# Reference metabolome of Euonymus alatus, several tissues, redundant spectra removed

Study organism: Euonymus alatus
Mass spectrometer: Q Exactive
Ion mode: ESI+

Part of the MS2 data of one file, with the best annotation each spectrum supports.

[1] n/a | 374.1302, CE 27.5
strong [30-100%]: 85.029 [C4H5O2+] 113.024 [C5H5O3+] 145.050 [C6H9O4+] 177.040 [C6H9O6+] 271.045 [C11H11O8+]
medium [10-30%]: 57.035 [C3H5O+] 59.050 [C3H7O+] 69.034 [C4H5O+] 71.014 [C3H3O2+] 73.029 [C3H5O2+] 87.045 [C4H7O2+] 97.029 [C5H5O2+] 103.040 [C4H7O3+] 131.034 [C5H7O4+] 141.019 [C6H5O4+] 148.076 159.029 [C6H7O5+] 176.071 [C10H10NO2+] 194.082 [C10H12NO3+] 212.092 [C10H14NO4+] 289.056 [C11H13O9+ (loss of CH11NO3)]
weak [0-10%]: 99.045 [C5H7O2+]
Best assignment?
Likely formula C12H20O12 ([M+NH4]+, ion C12H24NO12+).

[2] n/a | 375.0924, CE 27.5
strong [30-100%]: 127.039 [C6H7O3+]
weak [0-10%]: 69.034 81.034 85.029 [C4H5O2+] 109.029
Which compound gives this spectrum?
Composition C15H19O11+; not identified further.

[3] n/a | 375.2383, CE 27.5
strong [30-100%]: 69.034 [C4H5O+] 69.071 [C5H9+] 81.071 [C6H9+] 85.029 [C4H5O2+] 95.086 [C7H11+] 121.102 [C9H13+] 177.164 [C13H21+] 195.175 [C13H23O+] 213.185 [C13H25O2+]
medium [10-30%]: 55.055 [C4H7+] 81.034 [C5H5O+] 85.066 [C5H9O+] 93.071 [C7H9+] 97.029 [C5H5O2+] 97.102 [C7H13+] 99.081 [C6H11O+] 107.086 [C8H11+] 109.102 [C8H13+] 127.039 [C6H7O3+] 135.117 [C10H15+] 137.133 [C10H17+] 145.050 [C6H9O4+]
What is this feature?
Composition C19H35O7+; not identified further.

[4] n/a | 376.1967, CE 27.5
strong [30-100%]: 137.060 [C8H9O2+] 214.144 [C11H20NO3+]
medium [10-30%]: 124.076 [C7H10NO+] 138.091 [C8H12NO+] 178.123 [C11H16NO+] 179.107 [C11H15O2+]
weak [0-10%]: 69.034 [C4H5O+] 81.034 85.029 [C4H5O2+] 86.097 [C5H12N+] 91.055 [C7H7+] 93.070 95.086 97.029 97.065 [C6H9O+] 100.076 [C5H10NO+] 120.081 [C8H10N+] 147.081 [C10H11O+] 150.128 [C10H16N+] 151.039 [C8H7O3+] 196.134 [C11H18NO2+] 376.196 [C17H30NO8+ precursor]
Annotation?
Composition C17H30NO8+; not identified further.

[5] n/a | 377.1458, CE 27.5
strong [30-100%]: 172.087 [C10H10N3+] 243.088 377.146 [C17H21N4O6+ precursor]
medium [10-30%]: 69.034 [C4H5O+] 216.077 [C11H10N3O2+]
weak [0-10%]: 53.039 [C4H5+] 57.034 [C3H5O+] 61.029 [C2H5O2+] 71.013 [C3H3O2+] 71.050 [C4H7O+] 73.029 [C3H5O2+] 75.045 [C3H7O2+] 81.034 [C5H5O+] 99.045 [C5H7O2+] 145.076 170.071 198.066 [C11H8N3O+] 200.082 [C11H10N3O+] 215.147 359.137 [C17H19N4O5+ (loss of H2O)]
Which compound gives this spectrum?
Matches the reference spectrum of Riboflavin. Formula C17H20N4O6, ion [M+H]+, structure Cc1cc2nc3c(=O)[nH]c(=O)nc-3n(CC(O)C(O)C(O)CO)c2cc1C. Compound class: Organoheterocyclic compounds > Pteridines and derivatives.

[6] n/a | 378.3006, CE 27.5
strong [30-100%]: 105.034 [C7H5O+] 149.060 [C9H9O2+] 256.264 [C16H34NO+] 378.301 [C23H40NO3+ precursor]
medium [10-30%]: 70.066 [C4H8N+] 88.076 [C4H10NO+] 102.092 [C5H12NO+]
weak [0-10%]: 53.040 57.071 [C4H9+] 58.066 71.086 95.050
Identity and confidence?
Composition C23H40NO3+; not identified further. Class: Benzene and substituted derivatives.

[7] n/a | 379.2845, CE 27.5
strong [30-100%]: 135.081 [C9H11O+] 347.258 [C22H35O3+ (loss of CH4O)] 379.286 [C23H39O4+ precursor]
medium [10-30%]: 57.071 [C4H9+] 67.055 [C5H7+] 69.071 [C5H9+] 79.055 [C6H7+] 81.071 [C6H9+] 91.055 [C7H7+] 93.070 [C7H9+] 95.086 [C7H11+] 105.070 [C8H9+] 107.086 [C8H11+] 109.065 [C7H9O+] 121.101 [C9H13+] 165.091 [C10H13O2+] 177.127 [C12H17O+]
weak [0-10%]: 55.055 [C4H7+] 101.097 [C6H13O+] 119.086 [C9H11+] 137.060 [C8H9O2+] 209.153 [C13H21O2+]
What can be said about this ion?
Composition C23H39O4+; not identified further.

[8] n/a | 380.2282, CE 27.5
strong [30-100%]: 71.050 [C4H7O+] 81.071 [C6H9+] 93.070 [C7H9+] 165.128 [C11H17O+] 183.102 [C10H15O3+] 183.138 [C11H19O2+]
medium [10-30%]: 68.050 69.034 [C4H5O+] 79.055 [C6H7+] 85.029 [C4H5O2+] 91.055 [C7H7+] 95.050 [C6H7O+] 95.086 [C7H11+] 105.070 [C8H9+] 107.086 [C8H11+] 109.065 [C7H9O+] 119.086 [C9H11+] 137.096 [C9H13O+] 147.117 [C11H15+] 165.091 [C10H13O2+] 201.113 [C10H17O4+] 245.099
Best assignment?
Likely formula C17H30O8 ([M+NH4]+, ion C17H34NO8+).

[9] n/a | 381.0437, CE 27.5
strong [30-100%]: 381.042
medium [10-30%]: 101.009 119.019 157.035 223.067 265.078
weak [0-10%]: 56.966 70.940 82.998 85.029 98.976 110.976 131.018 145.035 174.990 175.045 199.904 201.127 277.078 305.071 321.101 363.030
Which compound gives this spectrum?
No annotation.

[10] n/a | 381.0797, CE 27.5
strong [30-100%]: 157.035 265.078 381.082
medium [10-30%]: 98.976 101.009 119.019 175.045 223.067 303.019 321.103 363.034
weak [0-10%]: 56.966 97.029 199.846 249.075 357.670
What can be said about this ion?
Not annotated.

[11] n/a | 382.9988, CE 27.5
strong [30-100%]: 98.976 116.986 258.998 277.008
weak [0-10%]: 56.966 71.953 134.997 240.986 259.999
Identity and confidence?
Unassigned.

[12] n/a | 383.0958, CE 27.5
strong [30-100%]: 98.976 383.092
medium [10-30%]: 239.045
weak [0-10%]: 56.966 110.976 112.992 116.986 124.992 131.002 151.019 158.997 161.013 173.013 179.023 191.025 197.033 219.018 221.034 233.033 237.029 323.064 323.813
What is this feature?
No confident match or formula.

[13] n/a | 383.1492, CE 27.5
strong [30-100%]: 137.060 [C8H9O2+] 161.060 [C10H9O2+] 291.102 [C19H15O3+ (loss of C3H8O3)]
medium [10-30%]: 105.070 [C8H9+] 122.037 [C7H6O2+•] 199.076 [C13H11O2+] 202.078 [C16H10+•] 203.086 [C16H11+] 231.080 [C17H11O+] 248.083 [C17H12O2+•] 259.076 263.107 [C18H15O2+] 276.078 [C18H12O3+•] 323.128 [C20H19O4+ (loss of C2H4O2)]
weak [0-10%]: 115.055 [C9H7+] 133.065 [C9H9O+] 219.080 [C16H11O+] 220.088 232.088 260.083 292.111 351.124 [C21H19O5+ (loss of CH4O)]
Which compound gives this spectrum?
Composition C22H23O6+; not identified further.

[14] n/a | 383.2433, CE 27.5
strong [30-100%]: 105.070 [C8H9+] 119.086 [C9H11+] 147.117 [C11H15+] 203.180 [C15H23+]
medium [10-30%]: 81.071 [C6H9+] 91.055 [C7H7+] 93.071 [C7H9+] 95.086 [C7H11+] 107.086 [C8H11+] 109.102 [C8H13+] 133.101 [C10H13+] 161.133 [C12H17+]
weak [0-10%]: 55.055 67.055 [C5H7+] 69.071 [C5H9+] 79.055 [C6H7+] 85.029 [C4H5O2+] 97.029 121.101 [C9H13+] 123.117 [C9H15+] 145.101 175.148
Identity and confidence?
Composition C21H35O6+; not identified further. Class: Prenol lipids.

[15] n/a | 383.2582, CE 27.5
strong [30-100%]: 67.055 [C5H7+] 79.055 [C6H7+] 81.071 [C6H9+] 91.055 [C7H7+] 93.070 [C7H9+] 95.086 [C7H11+] 105.070 [C8H9+] 107.086 [C8H11+] 119.086 [C9H11+] 121.101 [C9H13+] 123.081 [C8H11O+] 151.076 [C9H11O2+] 157.101 [C12H13+] 165.091 [C10H13O2+] 221.154 [C14H21O2+] 383.257 [C25H35O3+ precursor]
medium [10-30%]: 131.086 [C10H11+] 133.101 [C10H13+] 145.101 [C11H13+] 147.081 [C10H11O+] 149.096 [C10H13O+] 203.143 [C14H19O+]
Best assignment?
Likely formula C25H34O3 ([M+H]+, ion C25H35O3+). Class: Prenol lipids.
Possible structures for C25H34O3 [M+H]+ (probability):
  5,6-epoxy-3-hydroxy-5,6-dihydro-12'-apo-beta-caroten-12'-al, CC(C=O)=CC=CC=C(C)C=CC=C(C)C=CC12OC1(C)CC(O)CC2(C)C, p=0.25
  CC(C=O)=CC=CC=C(C)C=CC=C(C)C=C=C1C(C)(C)CC(O)CC1(C)O, p=0.04
  CC(C=CC=C(C)C=CC1=C(C)C(=O)C(O)CC1(C)C)=CC=CC=C(C)CO (in silico), p=0.03
  something else, p=0.68

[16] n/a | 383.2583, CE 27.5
strong [30-100%]: 67.055 [C5H7+] 81.071 [C6H9+] 91.055 [C7H7+] 93.071 [C7H9+] 95.086 [C7H11+] 105.070 [C8H9+] 107.086 [C8H11+] 119.086 [C9H11+] 121.102 [C9H13+] 123.081 [C8H11O+] 133.101 [C10H13+] 145.101 [C11H13+] 151.076 [C9H11O2+] 157.101 [C12H13+] 165.091 [C10H13O2+] 203.143 [C14H19O+] 221.154 [C14H21O2+] 383.257 [C25H35O3+ precursor]
medium [10-30%]: 95.050 [C6H7O+] 109.102 [C8H13+] 131.086 [C10H11+] 147.081 [C10H11O+]
Best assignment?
Composition C25H35O3+; not identified further. Class: Prenol lipids.

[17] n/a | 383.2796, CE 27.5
strong [30-100%]: 55.055 [C4H7+] 67.055 [C5H7+] 69.071 [C5H9+] 81.071 [C6H9+] 93.071 [C7H9+] 95.086 [C7H11+] 107.086 [C8H11+] 111.045 [C6H7O2+] 123.081 [C8H11O+] 125.060 [C7H9O2+] 137.060 [C8H9O2+] 179.143 [C12H19O+] 181.123 [C11H17O2+] 277.181 349.274
medium [10-30%]: 105.070 [C8H9+] 109.065 [C7H9O+] 109.102 [C8H13+] 133.101 [C10H13+] 135.117 [C10H15+] 153.127 [C10H17O+] 383.281 [C22H39O5+ precursor]
What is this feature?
Likely formula C22H38O5 ([M+H]+, ion C22H39O5+).

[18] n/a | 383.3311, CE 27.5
strong [30-100%]: 383.331 [C27H43O+ precursor]
medium [10-30%]: 55.055 [C4H7+] 67.055 [C5H7+] 69.071 [C5H9+] 81.071 [C6H9+] 95.086 [C7H11+] 105.070 [C8H9+] 107.086 [C8H11+] 109.102 [C8H13+] 119.086 [C9H11+] 121.101 [C9H13+] 257.190 [C18H25O+] 299.238 [C21H31O+ (loss of C6H12)]
weak [0-10%]: 83.086 [C6H11+] 93.071 [C7H9+] 123.117 [C9H15+] 133.101 [C10H13+] 135.117 [C10H15+] 145.101 [C11H13+] 147.117 [C11H15+] 149.133 [C11H17+] 189.164 [C14H21+]
Which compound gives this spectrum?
Composition C27H43O+; not identified further.

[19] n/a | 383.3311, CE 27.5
strong [30-100%]: 67.055 [C5H7+] 69.071 [C5H9+] 81.071 [C6H9+] 93.071 [C7H9+] 95.086 [C7H11+] 105.070 [C8H9+] 107.086 [C8H11+] 109.102 [C8H13+] 119.086 [C9H11+] 121.102 [C9H13+] 133.102 [C10H13+] 383.332 [C27H43O+ precursor]
medium [10-30%]: 79.055 [C6H7+] 111.117 [C8H15+] 123.117 [C9H15+] 135.117 [C10H15+] 137.133 [C10H17+] 145.101 [C11H13+] 147.117 [C11H15+] 149.133 [C11H17+] 173.133 [C13H17+] 365.320 [C27H41+ (loss of H2O)]
Annotation?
The ion is best explained as C27H43O+.

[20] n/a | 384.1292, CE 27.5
strong [30-100%]: 148.076 [C9H10NO+] 176.071 [C10H10NO2+] 204.066 [C11H10NO3+] 222.076 [C11H12NO4+] 384.128 [C17H22NO9+ precursor]
medium [10-30%]: 130.065 [C9H8N+] 134.024 [C7H4NO2+] 146.060 [C9H8NO+] 158.060 [C10H8NO+]
weak [0-10%]: 69.034 [C4H5O+] 79.055 81.071 85.029 [C4H5O2+] 106.066 [C7H8N+] 118.066 120.081 124.040 148.039 164.071 [C9H10NO2+] 192.065 252.110 366.117
Annotation?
Likely formula C17H21NO9 ([M+H]+, ion C17H22NO9+).

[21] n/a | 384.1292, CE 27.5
strong [30-100%]: 176.071 [C10H10NO2+] 204.066 [C11H10NO3+] 222.076 [C11H12NO4+]
medium [10-30%]: 130.065 [C9H8N+] 148.076 [C9H10NO+] 158.060 [C10H8NO+]
weak [0-10%]: 69.034 79.055 85.029 106.066 [C7H8N+] 120.081 134.024 [C7H4NO2+] 134.060 146.060 [C9H8NO+] 164.071 [C9H10NO2+] 223.080
Best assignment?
Composition C17H22NO9+; not identified further.

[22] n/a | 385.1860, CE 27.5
strong [30-100%]: 67.055 [C5H7+] 79.055 [C6H7+] 81.071 [C6H9+] 83.050 [C5H7O+] 91.055 [C7H7+] 93.071 [C7H9+] 105.070 [C8H9+] 107.086 [C8H11+] 119.086 [C9H11+] 131.085 [C10H11+] 133.101 [C10H13+] 143.085 [C11H11+] 145.101 [C11H13+] 159.080 [C11H11O+] 161.096 [C11H13O+] 177.091 [C11H13O2+] 189.091 [C12H13O2+] 201.127 [C14H17O+] 229.122 247.133 [C15H19O3+]
medium [10-30%]: 95.050 [C6H7O+] 95.086 [C7H11+]
What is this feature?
Likely formula C19H28O8 ([M+H]+, ion C19H29O8+).
Possible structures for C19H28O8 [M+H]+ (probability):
  Artesunate, CC1CCC2C(C)C(OC(=O)CCC(=O)O)OC3OC4(C)CCC1C32OO4, p=0.17
  CCCOC(=O)OC1CC2C(C)C(=O)OC3OC4(C)CCC(C1C)C32OO4, p=0.04
  something else, p=0.79

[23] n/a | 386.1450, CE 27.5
strong [30-100%]: 148.076 [C9H10NO+] 204.066 [C11H10NO3+]
medium [10-30%]: 130.065 [C9H8N+] 176.071 [C10H10NO2+] 222.076 [C11H12NO4+]
weak [0-10%]: 57.034 69.034 81.034 85.029 111.044 118.065 120.081 129.055 134.024 [C7H4NO2+] 146.060 [C9H8NO+] 158.061 350.124 368.135 [C17H22NO8+ (loss of H2O)] 386.145 [C17H24NO9+ precursor]
Best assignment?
Likely formula C17H23NO9 ([M+H]+, ion C17H24NO9+).

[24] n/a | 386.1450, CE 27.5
strong [30-100%]: 148.076 [C9H10NO+] 204.066 [C11H10NO3+]
medium [10-30%]: 130.065 [C9H8N+] 176.071 [C10H10NO2+] 222.077 [C11H12NO4+]
weak [0-10%]: 57.034 69.034 [C4H5O+] 83.050 85.029 [C4H5O2+] 99.045 118.065 120.081 129.055 134.024 [C7H4NO2+] 146.060 [C9H8NO+] 158.060 164.071 368.133 386.143 [C17H24NO9+ precursor]
Best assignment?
Likely formula C17H23NO9 ([M+H]+, ion C17H24NO9+).

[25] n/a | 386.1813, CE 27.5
strong [30-100%]: 160.112 [C11H14N+] 178.123 [C11H16NO+] 224.128 [C12H18NO3+]
medium [10-30%]: 85.029 [C4H5O2+] 105.070 [C8H9+] 120.081 [C8H10N+] 206.118 [C12H16NO2+]
weak [0-10%]: 61.029 69.034 [C4H5O+] 81.034 91.055 [C7H7+] 97.029 [C5H5O2+] 103.055 [C8H7+] 118.066 [C8H8N+] 127.039 130.065 143.086 145.050 148.076 204.066 [C11H10NO3+] 224.091 386.179 [C18H28NO8+ precursor]
Best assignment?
Likely formula C18H27NO8 ([M+H]+, ion C18H28NO8+). Class: Carboxylic acids and derivatives.
Possible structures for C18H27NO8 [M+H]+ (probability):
  CC(CNC(Cc1ccccc1)C(=O)O)OC1OC(CO)C(O)C(O)C1O (in silico), p=0.21
  something else, p=0.79
